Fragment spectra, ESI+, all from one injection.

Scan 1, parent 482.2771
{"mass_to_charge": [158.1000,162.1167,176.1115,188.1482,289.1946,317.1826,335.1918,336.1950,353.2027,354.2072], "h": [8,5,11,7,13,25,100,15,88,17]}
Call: C24H38F2N5OS+ fits the precursor and fragments; [M+H]+ of C24H37F2N5OS. Structure not assigned. Retention 318 s.
Fragment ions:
m/z 162.1167 C5H13FN5+
m/z 176.1115 C8H18NOS+
m/z 188.1482 C10H22NS+

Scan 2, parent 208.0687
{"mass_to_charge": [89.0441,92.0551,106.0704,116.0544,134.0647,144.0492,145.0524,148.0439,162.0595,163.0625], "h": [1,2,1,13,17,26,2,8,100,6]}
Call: Level 4: C7H8F3N3O | [M+H]+. Retention 170 s.

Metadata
Species: Mus musculus
Mass spectrometer: impact
Study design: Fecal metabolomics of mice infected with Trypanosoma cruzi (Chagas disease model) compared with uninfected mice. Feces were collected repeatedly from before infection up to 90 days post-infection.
Sample metadata: latitude and longitude as deposited: 32.84 N, 117.26 W; material: feces; extract: 50% methanol; health: healthy; treatment: uninfected control; infection phase: post; method: LC-MS C18 positive ESI, maXis Impact; time: day 10 post-infection
Repository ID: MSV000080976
